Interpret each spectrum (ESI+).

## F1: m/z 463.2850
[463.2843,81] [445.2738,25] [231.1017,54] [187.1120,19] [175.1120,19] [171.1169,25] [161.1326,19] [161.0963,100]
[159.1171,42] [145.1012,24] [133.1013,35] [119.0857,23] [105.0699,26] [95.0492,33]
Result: Composition C30H39O4+; not identified further. (p = 0.90). Retention 221 s.
Peak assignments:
- 463.2843 = C30H39O4+ (precursor)
- 445.2738 = C30H37O3+
- 231.1017 = C14H15O3+
- 187.1120 = C13H15O+
- 175.1120 = C12H15O+
- 171.1169 = C13H15+
- 161.1326 = C12H17+
- 161.0963 = C11H13O+
- 159.1171 = C12H15+
- 145.1012 = C11H13+
- 133.1013 = C10H13+
- 119.0857 = C9H11+
- 105.0699 = C8H9+
- 95.0492 = C6H7O+

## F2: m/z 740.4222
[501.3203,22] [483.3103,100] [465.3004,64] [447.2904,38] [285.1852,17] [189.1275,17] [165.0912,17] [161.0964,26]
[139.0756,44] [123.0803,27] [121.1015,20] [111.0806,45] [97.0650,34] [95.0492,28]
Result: C38H62NO13+; most likely C38H58O13 as [M+NH4]+. No structure assigned. (p = 0.99). Retention 215 s.
Peak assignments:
- 501.3203 = C30H45O6+
- 483.3103 = C30H43O5+
- 285.1852 = C19H25O2+
- 189.1275 = C13H17O+
- 165.0912 = C10H13O2+
- 161.0964 = C11H13O+
- 139.0756 = C8H11O2+
- 123.0803 = C8H11O+
- 121.1015 = C9H13+
- 111.0806 = C7H11O+
- 97.0650 = C6H9O+
- 95.0492 = C6H7O+
Structure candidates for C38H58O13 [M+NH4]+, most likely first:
- CC(=O)OC(C)(C)C=CC(=O)C(C)(O)C1C(O)CC2(C)C3CC=C4C(CC(OC5OC(CO)C(O)C(O)C5O)C(O)C4(C)C)C3(C)C(=O)CC12C 10%
- something else 90%

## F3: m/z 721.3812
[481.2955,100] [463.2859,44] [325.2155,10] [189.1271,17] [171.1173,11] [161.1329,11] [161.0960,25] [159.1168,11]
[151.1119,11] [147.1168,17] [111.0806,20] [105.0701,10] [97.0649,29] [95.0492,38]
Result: Neutral formula C38H56O13 ([M+H]+); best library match Cucurbitacin B 2-O-beta-D-glucoside, SMILES CC(=O)OC(C)(C)C=CC(=O)C(C)(O)C1C(O)CC2(C)C3CC=C4C(CC(OC5OC(CO)C(O)C(O)C5O)C(=O)C4(C)C)C3(C)C(=O)CC12C. A positional isomer or stereoisomer could give the same spectrum. Retention 220 s.
Peak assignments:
- 481.2955 = C30H41O5+
- 463.2859 = C30H39O4+
- 325.2155 = C22H29O2+
- 189.1271 = C13H17O+
- 171.1173 = C13H15+
- 161.1329 = C12H17+
- 161.0960 = C11H13O+
- 159.1168 = C12H15+
- 151.1119 = C10H15O+
- 147.1168 = C11H15+
- 111.0806 = C7H11O+
- 105.0701 = C8H9+
- 97.0649 = C6H9O+
- 95.0492 = C6H7O+

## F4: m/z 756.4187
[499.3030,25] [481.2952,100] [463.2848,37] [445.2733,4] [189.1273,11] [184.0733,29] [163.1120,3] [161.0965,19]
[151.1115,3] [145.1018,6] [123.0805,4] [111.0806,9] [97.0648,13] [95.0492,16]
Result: Level 3: related to the [M+NH4]+ ion of Cucurbitacin B 2-O-beta-D-glucoside, CC(=O)OC(C)(C)C=CC(=O)C(C)(O)C1C(O)CC2(C)C3CC=C4C(CC(OC5OC(CO)C(O)C(O)C5O)C(=O)C4(C)C)C3(C)C(=O)CC12C, with +H2O (+18.0106 Da). Ion formula C38H62NO14+. Treat the relationship as a lead only. Retention 218 s.
Peak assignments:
- 189.1273 = C13H17O+
- 163.1120 = C11H15O+
- 161.0965 = C11H13O+
- 151.1115 = C10H15O+
- 145.1018 = C11H13+
- 123.0805 = C8H11O+
- 111.0806 = C7H11O+
- 97.0648 = C6H9O+
- 95.0492 = C6H7O+

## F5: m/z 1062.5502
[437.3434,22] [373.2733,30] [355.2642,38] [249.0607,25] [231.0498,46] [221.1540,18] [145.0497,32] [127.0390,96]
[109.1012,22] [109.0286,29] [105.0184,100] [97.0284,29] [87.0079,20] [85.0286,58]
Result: C51H84NO22+; most likely C51H80O22 as [M+NH4]+. No structure assigned. (p = 0.98). Retention 214 s.
Peak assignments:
- 437.3434 = C30H45O2+
- 373.2733 = C24H37O3+
- 355.2642 = C24H35O2+
- 249.0607 = C9H13O8+
- 231.0498 = C9H11O7+
- 221.1540 = C14H21O2+
- 145.0497 = C6H9O4+
- 127.0390 = C6H7O3+
- 109.1012 = C8H13+
- 109.0286 = C6H5O2+
- 105.0184 = C3H5O4+
- 97.0284 = C5H5O2+
- 87.0079 = C3H3O3+
- 85.0286 = C4H5O2+

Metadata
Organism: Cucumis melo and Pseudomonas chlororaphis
Acquired on: Q Exactive
Preparation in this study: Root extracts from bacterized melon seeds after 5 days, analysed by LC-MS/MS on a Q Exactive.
Setting: root position: mitad
Material: seed root
Treatment: Pseudomonas chlororaphis 1606
Time: 5 days
Project: Bacterized roots 3
Tags: bacterial interactions
